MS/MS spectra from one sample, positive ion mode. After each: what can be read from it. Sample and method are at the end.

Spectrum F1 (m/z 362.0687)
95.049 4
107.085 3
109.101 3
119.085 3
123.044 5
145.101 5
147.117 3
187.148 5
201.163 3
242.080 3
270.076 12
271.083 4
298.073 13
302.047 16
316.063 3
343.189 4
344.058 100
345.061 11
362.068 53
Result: Likely formula C17H15NO6S ([M+H]+, ion C17H16NO6S+). Estimated probability 0.94. RT 274 s.
Assigned peaks: 362.068 = C17H16NO6S+ precursor; 344.058 = C17H14NO5S+ (H2O lost); 302.047 = C15H12NO4S+ (C2H4O2 lost); 270.076 = C15H12NO4+ (C2H4O2S lost); 145.101 = C11H13+; 123.044 = C7H7O2+

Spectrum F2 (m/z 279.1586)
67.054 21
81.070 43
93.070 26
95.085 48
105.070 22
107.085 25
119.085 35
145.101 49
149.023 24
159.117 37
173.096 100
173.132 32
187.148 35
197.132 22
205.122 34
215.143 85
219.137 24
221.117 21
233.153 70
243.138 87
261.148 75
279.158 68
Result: Level 3: related to the [M+H]+ ion of parthenolide, C=C1C(=O)OC2C1CCC(C)=CCCC1(C)OC21, with +CH2O (+30.0106 Da). So [M+H]+ of C16H22O4. The scaffold is a hypothesis. RT 259 s.
Assigned peaks: 279.158 = C16H23O4+ precursor; 261.148 = C16H21O3+ (H2O lost); 243.138 = C16H19O2+ (2 H2O lost); 233.153 = C15H21O2+ (CH2O2 lost); 221.117 = C13H17O3+ (C3H6O lost); 219.137 = C14H19O2+ (C2H4O2 lost); 215.143 = C15H19O+ (CH2O2 + H2O lost); 205.122 = C13H17O2+ (C3H6O2 lost); 187.148 = C14H19+ (C2H4O4 lost); 173.096 = C12H13O+ (C4H10O3 lost); 159.117 = C12H15+ (C4H8O4 lost); 145.101 = C11H13+ (C5H10O4 lost); 119.085 = C9H11+ (C7H12O4 lost); 107.085 = C8H11+ (C8H12O4 lost); 105.070 = C8H9+ (C8H14O4 lost); 95.085 = C7H11+ (C9H12O4 lost); 93.070 = C7H9+ (C9H14O4 lost); 81.070 = C6H9+ (C10H14O4 lost); 67.054 = C5H7+

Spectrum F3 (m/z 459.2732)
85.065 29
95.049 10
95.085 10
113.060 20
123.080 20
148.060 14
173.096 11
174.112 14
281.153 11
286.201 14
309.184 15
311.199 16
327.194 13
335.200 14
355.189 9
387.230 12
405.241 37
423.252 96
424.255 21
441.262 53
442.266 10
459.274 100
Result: Ion formula C27H39O6+; adduct and structure open. Estimated probability 1.00. RT 263 s.
Assigned peaks: 459.274 = C27H39O6+ precursor; 441.262 = C27H37O5+ (H2O lost); 423.252 = C27H35O4+ (2 H2O lost); 405.241 = C27H33O3+ (3 H2O lost); 387.230 = C27H31O2+ (H8O4 lost); 355.189 = C22H27O4+ (C5H12O2 lost); 327.194 = C21H27O3+ (C6H12O3 lost); 311.199 = C21H27O2+ (C6H12O4 lost); 309.184 = C21H25O2+ (C6H14O4 lost); 281.153 = C19H21O2+ (C8H18O4 lost); 173.096 = C12H13O+; 123.080 = C8H11O+; 113.060 = C6H9O2+; 95.085 = C7H11+; 95.049 = C6H7O+; 85.065 = C5H9O+

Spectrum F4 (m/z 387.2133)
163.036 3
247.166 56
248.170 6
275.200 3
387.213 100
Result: Likely formula C21H32O5 ([M+Na]+, ion C21H32NaO5+). Estimated probability 0.98. RT 268 s.
Assigned peaks: 387.213 = C21H32NaO5+ precursor; 275.200 = C18H27O2+ (C3H5NaO3 lost); 247.166 = C14H24NaO2+ (C7H8O3 lost); 163.036 = C7H8NaO3+
Structure candidates for C21H32O5 [M+Na]+, most likely first: Talarolutin B, CC1CC(=O)C2=C(O1)OC1(C)CCC3C(C)(C)C(O)CC(O)C3(C)C1C2 0.22; Tricycloalternarene 6a, CC(CCC(O)C(C)(C)O)C1=CCC2(C)OC3=C(CC12)C(=O)CCC3O 0.11; Tricycloalternarene E, CC(CO)CCCC(C)C1=CCC2(C)OC3=C(CC12O)C(=O)C(O)CC3 0.11; Tricycloalternarene 6b, CC(CCC(O)C(C)(C)O)C1=CCC2(C)OC3=C(CC12)C(=O)C(O)CC3 0.08; something else 0.48

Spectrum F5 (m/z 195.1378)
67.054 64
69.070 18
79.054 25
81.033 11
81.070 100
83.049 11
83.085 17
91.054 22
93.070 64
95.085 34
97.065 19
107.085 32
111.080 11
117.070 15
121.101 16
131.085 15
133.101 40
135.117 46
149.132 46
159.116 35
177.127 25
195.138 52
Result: Ion formula C12H19O2+; adduct and structure open. Estimated probability 1.00. RT 276 s.
Assigned peaks: 195.138 = C12H19O2+ precursor; 177.127 = C12H17O+ (H2O lost); 159.116 = C12H15+ (2 H2O lost); 149.132 = C11H17+ (CH2O2 lost); 135.117 = C10H15+ (C2H4O2 lost); 131.085 = C10H11+ (C2H8O2 lost); 117.070 = C9H9+ (C3H10O2 lost); 111.080 = C7H11O+ (C5H8O lost); 107.085 = C8H11+ (C4H8O2 lost); 97.065 = C6H9O+ (C6H10O lost); 95.085 = C7H11+ (C5H8O2 lost); 93.070 = C7H9+ (C5H10O2 lost); 91.054 = C7H7+ (C5H12O2 lost); 83.085 = C6H11+ (C6H8O2 lost); 83.049 = C5H7O+ (C7H12O lost); 81.070 = C6H9+ (C6H10O2 lost); 81.033 = C5H5O+ (C7H14O lost); 79.054 = C6H7+ (C6H12O2 lost); 69.070 = C5H9+ (C7H10O2 lost); 67.054 = C5H7+ (C7H12O2 lost)

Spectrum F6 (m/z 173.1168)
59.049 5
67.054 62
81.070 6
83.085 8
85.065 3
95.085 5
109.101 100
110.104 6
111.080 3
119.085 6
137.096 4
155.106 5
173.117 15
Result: Ion formula C9H17O3+; adduct and structure open. Estimated probability 1.00. RT 277 s.
Assigned peaks: 173.117 = C9H17O3+ precursor; 155.106 = C9H15O2+ (H2O lost); 119.085 = C9H11+ (3 H2O lost); 109.101 = C8H13+ (CH2O2 + H2O lost); 95.085 = C7H11+ (C2H6O3 lost); 83.085 = C6H11+ (C3H6O3 lost); 81.070 = C6H9+ (C3H8O3 lost); 67.054 = C5H7+ (C4H10O3 lost); 59.049 = C3H7O+ (C6H10O2 lost)

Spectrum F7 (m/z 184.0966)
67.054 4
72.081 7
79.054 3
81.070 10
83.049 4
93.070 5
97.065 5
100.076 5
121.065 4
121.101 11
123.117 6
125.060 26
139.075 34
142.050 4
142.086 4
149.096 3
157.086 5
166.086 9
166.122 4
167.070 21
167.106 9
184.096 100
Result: Ion formula C9H14NO3+; adduct and structure open. Estimated probability 1.00. RT 267 s.
Assigned peaks: 184.096 = C9H14NO3+ precursor; 167.070 = C9H11O3+ (NH3 lost); 166.086 = C9H12NO2+ (H2O lost); 157.086 = C8H13O3+ (HCN lost); 142.086 = C7H12NO2+ (C2H2O lost); 142.050 = C6H8NO3+ (C3H6 lost); 139.075 = C8H11O2+ (CH3NO lost); 125.060 = C7H9O2+ (C2H5NO lost); 121.065 = C8H9O+ (CH5NO2 lost); 100.076 = C5H10NO+ (C4H4O2 lost); 97.065 = C6H9O+ (C3H5NO2 lost); 93.070 = C7H9+ (C2H5NO3 lost); 83.049 = C5H7O+ (C4H7NO2 lost); 81.070 = C6H9+ (C3H5NO3 lost); 79.054 = C6H7+ (C3H7NO3 lost); 72.081 = C4H10N+ (C5H4O3 lost); 67.054 = C5H7+ (C4H7NO3 lost)

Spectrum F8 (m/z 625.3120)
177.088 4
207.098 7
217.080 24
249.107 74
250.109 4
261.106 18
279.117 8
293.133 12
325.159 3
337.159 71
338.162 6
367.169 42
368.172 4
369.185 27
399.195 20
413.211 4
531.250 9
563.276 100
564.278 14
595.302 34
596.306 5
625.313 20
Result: Unassigned. RT 259 s.

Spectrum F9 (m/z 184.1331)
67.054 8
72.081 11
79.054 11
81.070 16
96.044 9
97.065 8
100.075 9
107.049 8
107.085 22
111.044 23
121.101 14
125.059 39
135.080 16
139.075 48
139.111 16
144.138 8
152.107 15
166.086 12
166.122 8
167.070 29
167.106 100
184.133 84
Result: Ion formula C10H18NO2+; adduct and structure open. Estimated probability 0.96. RT 254 s.
Assigned peaks: 184.133 = C10H18NO2+ precursor; 167.106 = C10H15O2+ (NH3 lost); 166.122 = C10H16NO+ (H2O lost); 152.107 = C9H14NO+ (CH4O lost); 139.111 = C9H15O+ (CH3NO lost); 139.075 = C8H11O2+ (C2H7N lost); 135.080 = C9H11O+ (CH7NO lost); 125.059 = C7H9O2+ (C3H9N lost); 111.044 = C6H7O2+ (C4H11N lost); 107.085 = C8H11+ (C2H7NO2 lost); 107.049 = C7H7O+ (C3H11NO lost); 100.075 = C5H10NO+ (C5H8O lost); 97.065 = C6H9O+ (C4H9NO lost); 96.044 = C5H6NO+ (C5H12O lost); 81.070 = C6H9+ (C4H9NO2 lost); 79.054 = C6H7+ (C4H11NO2 lost); 72.081 = C4H10N+ (C6H8O2 lost); 67.054 = C5H7+ (C5H11NO2 lost)

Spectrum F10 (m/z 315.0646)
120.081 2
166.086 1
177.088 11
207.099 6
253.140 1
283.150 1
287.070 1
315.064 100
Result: Not annotated. RT 264 s.

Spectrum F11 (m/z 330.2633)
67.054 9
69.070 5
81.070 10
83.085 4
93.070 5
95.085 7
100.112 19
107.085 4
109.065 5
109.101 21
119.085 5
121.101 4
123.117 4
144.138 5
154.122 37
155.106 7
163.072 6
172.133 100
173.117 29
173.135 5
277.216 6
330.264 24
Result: Ion formula C18H36NO4+; adduct and structure open. Estimated probability 1.00. RT 254 s.
Assigned peaks: 330.264 = C18H36NO4+ precursor; 277.216 = C18H29O2+ (2 H2O + NH3 lost); 173.117 = C9H17O3+ (C9H19NO lost); 172.133 = C9H18NO2+ (C9H18O2 lost); 155.106 = C9H15O2+ (C9H21NO2 lost); 154.122 = C9H16NO+ (C9H20O3 lost); 119.085 = C9H11+; 109.101 = C8H13+; 109.065 = C7H9O+; 107.085 = C8H11+; 95.085 = C7H11+; 93.070 = C7H9+; 81.070 = C6H9+; 69.070 = C5H9+; 67.054 = C5H7+

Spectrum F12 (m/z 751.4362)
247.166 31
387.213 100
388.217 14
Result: No annotation. RT 271 s.

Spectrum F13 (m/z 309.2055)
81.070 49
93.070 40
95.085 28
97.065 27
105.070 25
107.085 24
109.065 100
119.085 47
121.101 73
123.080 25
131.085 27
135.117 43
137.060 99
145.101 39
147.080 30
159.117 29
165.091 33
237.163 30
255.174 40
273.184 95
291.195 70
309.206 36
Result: Ion formula C18H29O4+; adduct and structure open. Estimated probability 0.99. RT 265 s.
Assigned peaks: 309.206 = C18H29O4+ precursor; 291.195 = C18H27O3+ (H2O lost); 273.184 = C18H25O2+ (2 H2O lost); 255.174 = C18H23O+ (3 H2O lost); 237.163 = C18H21+ (H8O4 lost); 165.091 = C10H13O2+ (C8H16O2 lost); 159.117 = C12H15+ (C6H14O4 lost); 147.080 = C10H11O+ (C8H18O3 lost); 145.101 = C11H13+ (C7H16O4 lost); 137.060 = C8H9O2+ (C10H20O2 lost); 135.117 = C10H15+ (C8H14O4 lost); 131.085 = C10H11+ (C8H18O4 lost); 123.080 = C8H11O+ (C10H18O3 lost); 119.085 = C9H11+ (C9H18O4 lost); 109.065 = C7H9O+; 107.085 = C8H11+; 105.070 = C8H9+; 97.065 = C6H9O+; 95.085 = C7H11+; 93.070 = C7H9+; 81.070 = C6H9+

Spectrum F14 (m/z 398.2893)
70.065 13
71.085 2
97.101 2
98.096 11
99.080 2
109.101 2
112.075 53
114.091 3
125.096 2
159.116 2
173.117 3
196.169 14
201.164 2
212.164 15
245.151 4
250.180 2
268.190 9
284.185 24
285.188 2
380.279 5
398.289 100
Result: Ion formula C22H40NO5+; adduct and structure open. Estimated probability 0.94. RT 269 s.
Assigned peaks: 398.289 = C22H40NO5+ precursor; 380.279 = C22H38NO4+ (H2O lost); 284.185 = C15H26NO4+ (C7H14O lost); 268.190 = C15H26NO3+ (C7H14O2 lost); 250.180 = C15H24NO2+ (C7H16O3 lost); 212.164 = C12H22NO2+ (C10H18O3 lost); 201.164 = C15H21+ (C7H19NO5 lost); 196.169 = C12H22NO+; 173.117 = C9H17O3+; 114.091 = C6H12NO+; 112.075 = C6H10NO+; 99.080 = C6H11O+; 98.096 = C6H12N+; 70.065 = C4H8N+

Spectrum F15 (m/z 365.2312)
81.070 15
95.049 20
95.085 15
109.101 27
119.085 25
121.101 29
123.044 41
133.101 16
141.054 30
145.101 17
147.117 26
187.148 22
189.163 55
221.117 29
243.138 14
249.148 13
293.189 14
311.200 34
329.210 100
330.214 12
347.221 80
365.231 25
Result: Ion formula C21H33O5+; adduct and structure open. Estimated probability 1.00. RT 275 s.
Assigned peaks: 365.231 = C21H33O5+ precursor; 347.221 = C21H31O4+ (H2O lost); 329.210 = C21H29O3+ (2 H2O lost); 311.200 = C21H27O2+ (3 H2O lost); 293.189 = C21H25O+ (H8O4 lost); 249.148 = C15H21O3+ (C6H12O2 lost); 221.117 = C13H17O3+ (C8H16O2 lost); 189.163 = C14H21+ (C7H12O5 lost); 187.148 = C14H19+ (C7H14O5 lost); 147.117 = C11H15+; 145.101 = C11H13+; 141.054 = C7H9O3+; 123.044 = C7H7O2+; 119.085 = C9H11+; 109.101 = C8H13+; 95.085 = C7H11+; 95.049 = C6H7O+; 81.070 = C6H9+

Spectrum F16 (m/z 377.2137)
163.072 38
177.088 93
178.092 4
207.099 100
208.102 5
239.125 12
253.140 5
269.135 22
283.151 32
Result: Level 2: C14H28N6O6 | [M+H]+ | COCN(CO)c1nc(N(COC)COC)nc(N(COC)COC)n1. RT 263 s.
Assigned peaks: 283.151 = C11H19N6O3+ (C3H10O3 lost); 207.099 = C8H11N6O+ (C6H18O5 lost); 177.088 = C7H9N6+; 163.072 = C6H7N6+

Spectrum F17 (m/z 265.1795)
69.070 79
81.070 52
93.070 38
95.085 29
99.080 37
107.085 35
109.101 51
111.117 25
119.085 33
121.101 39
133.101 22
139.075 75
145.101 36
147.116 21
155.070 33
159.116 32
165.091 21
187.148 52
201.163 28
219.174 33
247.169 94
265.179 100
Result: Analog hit: 1-methyl-4-(6-methylhept-5-en-2-yl)-2,3-dioxabicyclo[2.2.2]oct-5-ene | CC(C)=CCCC(C)C12C=CC(C)(CC1)OO2 | [M+H]+ | delta +27.9949 | +CO. Ion C16H25O3+, neutral C16H24O3. Treat the relationship as a lead only. RT 260 s.
Assigned peaks: 265.179 = C16H25O3+ precursor; 247.169 = C16H23O2+ (H2O lost); 219.174 = C15H23O+ (CH2O2 lost); 201.163 = C15H21+ (CH2O2 + H2O lost); 159.116 = C12H15+ (C4H10O3 lost); 147.116 = C11H15+ (C5H10O3 lost); 145.101 = C11H13+ (C5H12O3 lost); 139.075 = C8H11O2+ (C8H14O lost); 119.085 = C9H11+ (C7H14O3 lost); 109.101 = C8H13+ (C8H12O3 lost); 107.085 = C8H11+ (C8H14O3 lost); 95.085 = C7H11+ (C9H14O3 lost); 93.070 = C7H9+ (C9H16O3 lost); 81.070 = C6H9+ (C10H16O3 lost); 69.070 = C5H9+ (C11H16O3 lost)

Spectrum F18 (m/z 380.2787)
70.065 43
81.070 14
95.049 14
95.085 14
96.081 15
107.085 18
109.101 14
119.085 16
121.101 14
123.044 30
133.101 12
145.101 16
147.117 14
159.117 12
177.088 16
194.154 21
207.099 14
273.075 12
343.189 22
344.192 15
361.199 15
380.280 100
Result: Ion formula C22H38NO4+; adduct and structure open. Estimated probability 0.97. RT 263 s.
Assigned peaks: 380.280 = C22H38NO4+ precursor; 194.154 = C12H20NO+ (C10H18O3 lost); 159.117 = C12H15+; 147.117 = C11H15+; 145.101 = C11H13+; 123.044 = C7H7O2+; 119.085 = C9H11+; 109.101 = C8H13+; 107.085 = C8H11+; 96.081 = C6H10N+; 95.085 = C7H11+; 95.049 = C6H7O+; 81.070 = C6H9+; 70.065 = C4H8N+

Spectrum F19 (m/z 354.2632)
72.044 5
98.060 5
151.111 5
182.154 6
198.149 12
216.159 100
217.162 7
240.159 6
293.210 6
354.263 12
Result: Ion formula C20H36NO4+; adduct and structure open. Estimated probability 0.99. RT 266 s.
Assigned peaks: 354.263 = C20H36NO4+ precursor; 293.210 = C18H29O3+ (C2H7NO lost); 240.159 = C13H22NO3+ (C7H14O lost); 216.159 = C11H22NO3+ (C9H14O lost); 198.149 = C11H20NO2+ (C9H16O2 lost); 182.154 = C11H20NO+ (C9H16O3 lost); 151.111 = C10H15O+; 98.060 = C5H8NO+; 72.044 = C3H6NO+

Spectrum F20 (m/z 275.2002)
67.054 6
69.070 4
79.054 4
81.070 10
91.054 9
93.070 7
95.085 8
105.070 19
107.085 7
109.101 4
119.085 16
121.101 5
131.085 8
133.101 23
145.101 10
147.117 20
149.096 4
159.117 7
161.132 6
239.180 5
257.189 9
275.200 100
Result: Ion formula C18H27O2+; adduct and structure open. Likely class: Fatty Acyls. Estimated probability 1.00. RT 267 s.
Assigned peaks: 275.200 = C18H27O2+ precursor; 257.189 = C18H25O+ (H2O lost); 239.180 = C18H23+ (2 H2O lost); 161.132 = C12H17+ (C6H10O2 lost); 159.117 = C12H15+ (C6H12O2 lost); 149.096 = C10H13O+ (C8H14O lost); 147.117 = C11H15+ (C7H12O2 lost); 145.101 = C11H13+ (C7H14O2 lost); 131.085 = C10H11+ (C8H16O2 lost); 119.085 = C9H11+ (C9H16O2 lost); 109.101 = C8H13+ (C10H14O2 lost); 107.085 = C8H11+ (C10H16O2 lost); 105.070 = C8H9+ (C10H18O2 lost); 95.085 = C7H11+ (C11H16O2 lost); 93.070 = C7H9+ (C11H18O2 lost); 91.054 = C7H7+ (C11H20O2 lost); 81.070 = C6H9+ (C12H18O2 lost); 79.054 = C6H7+ (C12H20O2 lost); 69.070 = C5H9+; 67.054 = C5H7+

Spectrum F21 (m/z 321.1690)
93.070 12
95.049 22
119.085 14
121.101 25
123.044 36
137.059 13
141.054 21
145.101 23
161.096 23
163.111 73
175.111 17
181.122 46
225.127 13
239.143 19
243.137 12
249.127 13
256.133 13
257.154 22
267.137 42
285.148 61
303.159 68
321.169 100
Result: Likely formula C18H24O5 ([M+H]+, ion C18H25O5+). Estimated probability 0.96. RT 274 s.
Assigned peaks: 321.169 = C18H25O5+ precursor; 303.159 = C18H23O4+ (H2O lost); 285.148 = C18H21O3+ (2 H2O lost); 267.137 = C18H19O2+ (3 H2O lost); 249.127 = C18H17O+ (H8O4 lost); 243.137 = C16H19O2+ (C2H6O3 lost); 239.143 = C17H19O+ (CH6O4 lost); 225.127 = C16H17O+ (C2H8O4 lost); 181.122 = C11H17O2+ (C7H8O3 lost); 175.111 = C12H15O+ (C6H10O4 lost); 163.111 = C11H15O+ (C7H10O4 lost); 161.096 = C11H13O+ (C7H12O4 lost); 145.101 = C11H13+ (C7H12O5 lost); 141.054 = C7H9O3+ (C11H16O2 lost); 137.059 = C8H9O2+ (C10H16O3 lost); 123.044 = C7H7O2+ (C11H18O3 lost); 119.085 = C9H11+; 95.049 = C6H7O+; 93.070 = C7H9+
Structure candidates for C18H24O5 [M+H]+, most likely first: CC12CCC3C(CCC4(O)C(O)C(=O)C=CC34O)C1CCC2=O 0.04; Tricycloalternarene L, CC(CCC(=O)O)C1=CCC2(C)OC3=C(CC12)C(=O)CCC3O 0.03; Tricycloalternarene a, CC(CCC(=O)O)C1=CCC2(C)OC3=C(CC12)C(=O)C(O)CC3 0.03; something else 0.90

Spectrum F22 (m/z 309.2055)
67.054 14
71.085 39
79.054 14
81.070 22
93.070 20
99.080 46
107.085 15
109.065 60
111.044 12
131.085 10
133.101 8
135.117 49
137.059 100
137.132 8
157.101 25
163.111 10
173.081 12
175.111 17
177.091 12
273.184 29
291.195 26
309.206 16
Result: Ion formula C18H29O4+; adduct and structure open. Estimated probability 1.00. RT 276 s.
Assigned peaks: 309.206 = C18H29O4+ precursor; 291.195 = C18H27O3+ (H2O lost); 273.184 = C18H25O2+ (2 H2O lost); 177.091 = C11H13O2+ (C7H16O2 lost); 175.111 = C12H15O+ (C6H14O3 lost); 173.081 = C8H13O4+ (C10H16 lost); 163.111 = C11H15O+ (C7H14O3 lost); 157.101 = C12H13+ (C6H16O4 lost); 137.132 = C10H17+ (C8H12O4 lost); 137.059 = C8H9O2+ (C10H20O2 lost); 135.117 = C10H15+ (C8H14O4 lost); 131.085 = C10H11+ (C8H18O4 lost); 111.044 = C6H7O2+ (C12H22O2 lost); 109.065 = C7H9O+; 107.085 = C8H11+; 99.080 = C6H11O+; 93.070 = C7H9+; 81.070 = C6H9+; 79.054 = C6H7+; 71.085 = C5H11+; 67.054 = C5H7+

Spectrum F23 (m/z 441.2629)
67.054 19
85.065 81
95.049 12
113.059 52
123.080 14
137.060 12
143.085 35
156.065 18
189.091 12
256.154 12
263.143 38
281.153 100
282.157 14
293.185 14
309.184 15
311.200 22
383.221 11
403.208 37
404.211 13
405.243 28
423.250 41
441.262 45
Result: Ion formula C27H37O5+; adduct and structure open. Estimated probability 1.00. RT 268 s.
Assigned peaks: 441.262 = C27H37O5+ precursor; 405.243 = C27H33O3+ (2 H2O lost); 383.221 = C24H31O4+ (C3H6O lost); 311.200 = C21H27O2+ (C6H10O3 lost); 309.184 = C21H25O2+ (C6H12O3 lost); 281.153 = C19H21O2+ (C8H16O3 lost); 263.143 = C19H19O+ (C8H18O4 lost); 189.091 = C12H13O2+; 143.085 = C11H11+; 137.060 = C8H9O2+; 123.080 = C8H11O+; 113.059 = C6H9O2+; 95.049 = C6H7O+; 85.065 = C5H9O+; 67.054 = C5H7+

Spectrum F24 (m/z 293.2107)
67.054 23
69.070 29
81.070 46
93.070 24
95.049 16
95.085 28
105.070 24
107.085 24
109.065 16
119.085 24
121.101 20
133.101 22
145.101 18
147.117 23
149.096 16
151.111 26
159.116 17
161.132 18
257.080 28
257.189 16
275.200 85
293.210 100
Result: Ion formula C18H29O3+; adduct and structure open. Estimated probability 1.00. RT 262 s.
Assigned peaks: 293.210 = C18H29O3+ precursor; 275.200 = C18H27O2+ (H2O lost); 257.189 = C18H25O+ (2 H2O lost); 161.132 = C12H17+ (C6H12O3 lost); 159.116 = C12H15+ (C6H14O3 lost); 151.111 = C10H15O+ (C8H14O2 lost); 149.096 = C10H13O+ (C8H16O2 lost); 147.117 = C11H15+ (C7H14O3 lost); 145.101 = C11H13+ (C7H16O3 lost); 119.085 = C9H11+ (C9H18O3 lost); 109.065 = C7H9O+ (C11H20O2 lost); 107.085 = C8H11+ (C10H18O3 lost); 105.070 = C8H9+ (C10H20O3 lost); 95.085 = C7H11+ (C11H18O3 lost); 95.049 = C6H7O+ (C12H22O2 lost); 93.070 = C7H9+; 81.070 = C6H9+; 69.070 = C5H9+; 67.054 = C5H7+

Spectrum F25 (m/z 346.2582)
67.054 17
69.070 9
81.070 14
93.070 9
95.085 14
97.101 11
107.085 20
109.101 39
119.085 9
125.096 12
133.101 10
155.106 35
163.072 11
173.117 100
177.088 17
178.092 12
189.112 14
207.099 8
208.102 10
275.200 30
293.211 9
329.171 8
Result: Likely formula C18H32O5 ([M+NH4]+, ion C18H36NO5+). Likely class: Fatty Acyls. Estimated probability 0.98. RT 263 s.
Assigned peaks: 293.211 = C18H29O3+ (2 H2O + NH3 lost); 275.200 = C18H27O2+ (H9NO3 lost); 189.112 = C9H17O4+ (C9H19NO lost); 173.117 = C9H17O3+ (C9H19NO2 lost); 155.106 = C9H15O2+ (C9H21NO3 lost); 125.096 = C8H13O+; 119.085 = C9H11+; 109.101 = C8H13+; 107.085 = C8H11+; 97.101 = C7H13+; 95.085 = C7H11+; 93.070 = C7H9+; 81.070 = C6H9+; 69.070 = C5H9+; 67.054 = C5H7+

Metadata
Source: Alternaria
Instrument: Q Exactive
Time: 3 weeks
Extract: ethyl acetate
Method: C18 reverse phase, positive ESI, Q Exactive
Material: fungal culture extract
Study: Chemical and Genetic Fungal Diversity
MassIVE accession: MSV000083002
